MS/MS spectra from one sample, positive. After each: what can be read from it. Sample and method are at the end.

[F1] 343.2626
343.2618/25 (precursor); 297.2580/50 (C22H33+ loss of CH2O2); 273.1846/4 (C18H25O2+ loss of C5H10); 247.1694/12 (C16H23O2+ loss of C7H12); 235.1689/20 (C15H23O2+); 213.1642/5 (C16H21+); 207.1746/8 (C14H23O+); 201.1639/31 (C15H21+); 191.1799/8 (C14H23+); 189.1637/100 (C14H21+)
187.1482/5 (C14H19+); 175.1482/9 (C13H19+); 173.1338/7; 161.1327/5 (C12H17+); 157.0131/20; 153.0921/5 (C9H13O2+); 149.1324/7 (C11H17+); 147.1173/5 (C11H15+); 145.1012/4 (C11H13+); 139.0024/20
135.1169/9 (C10H15+); 133.1014/14 (C10H13+); 123.1171/12 (C9H15+); 121.1014/55 (C9H13+); 119.0856/20 (C9H11+); 109.1015/94 (C8H13+); 107.0859/33 (C8H11+); 95.0861/35 (C7H11+); 93.0703/8 (C7H9+); 81.0704/6 (C6H9+)
Result: Ion formula C23H35O2+; adduct and structure open. Likely class: Prenol lipids. Elutes at 8.1 min.

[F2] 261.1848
261.1848/33 (precursor); 215.1793/100 (C16H23+ loss of CH2O2); 145.1012/6 (C11H13+); 119.0858/4 (C9H11+)
Result: Ion formula C17H25O2+; adduct and structure open. Elutes at 8.3 min.

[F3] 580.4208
545.3853/37 (C33H53O6+ loss of H2O + NH3); 457.0681/6; 339.3589/5; 335.2574/100 (C21H35O3+); 309.1550/7; 285.1707/34 (C15H25O5+); 267.1593/18 (C15H23O4+); 261.2202/8; 250.0840/6; 211.1322/44 (C12H19O3+)
193.1225/40 (C12H17O2+); 181.1516/6; 175.1122/17 (C12H15O+); 173.1322/6 (C13H17+); 159.1171/10 (C12H15+); 157.1006/10 (C12H13+); 149.1326/7 (C11H17+); 147.1171/18 (C11H15+); 135.1169/14 (C10H15+); 133.1012/17 (C10H13+)
131.0859/12 (C10H11+); 121.1009/12 (C9H13+); 119.0857/13 (C9H11+); 111.0809/10 (C7H11O+); 109.1017/17 (C8H13+); 107.0858/23 (C8H11+); 105.0703/22 (C8H9+); 95.0860/32 (C7H11+); 95.0498/13 (C6H7O+); 93.0704/23 (C7H9+)
91.0547/17 (C7H7+); 85.0292/6 (C4H5O2+); 83.0861/22 (C6H11+); 81.0704/36 (C6H9+); 81.0340/38 (C5H5O+); 79.0548/23 (C6H7+)
Result: Likely formula C33H54O7 ([M+NH4]+, ion C33H58NO7+). Elutes at 8.5 min.

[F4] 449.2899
449.2885/36 (precursor); 431.2794/64 (C26H39O5+ loss of H2O); 403.2841/17 (C25H39O4+ loss of CH2O2); 389.2687/41 (C24H37O4+ loss of C2H4O2); 385.2732/5 (C25H37O3+ loss of CH2O2 + H2O); 379.2845/25 (C23H39O4+ loss of C3H2O2); 361.2734/100 (C23H37O3+ loss of C3H4O3); 343.2639/5 (C23H35O2+); 309.1657/6; 309.1331/8 (C16H21O6+)
291.2677/6 (C20H35O+); 273.2557/7; 249.2580/7 (C18H33+); 231.0652/9 (C13H11O4+); 203.0698/5 (C12H11O3+); 193.0865/7 (C11H13O3+); 175.0755/5 (C11H11O2+); 166.9963/5; 165.0551/10 (C9H9O3+); 123.1169/8 (C9H15+)
121.1016/8 (C9H13+); 109.1014/15 (C8H13+); 107.0855/5 (C8H11+); 97.1019/9 (C7H13+); 95.0860/16 (C7H11+); 92.9612/4; 83.0859/10 (C6H11+); 81.0705/11 (C6H9+)
Result: Ion formula C26H41O6+; adduct and structure open. Elutes at 8.6 min.

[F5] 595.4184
595.4177/100 (precursor); 339.1783/16 (C16H28NaO6+); 283.1510/26 (C13H24NaO5+)
Result: Likely formula C32H60O8 ([M+Na]+, ion C32H60NaO8+). Elutes at 10.0 min.

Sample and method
Species: Stachytarpheta cayennensis
MS platform: Q Exactive
Method: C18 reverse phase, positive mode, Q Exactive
Extract: methanol-water (4:1)
Latitude and longitude as deposited: 21.63 N, 158.05 W
Material: plant
Study: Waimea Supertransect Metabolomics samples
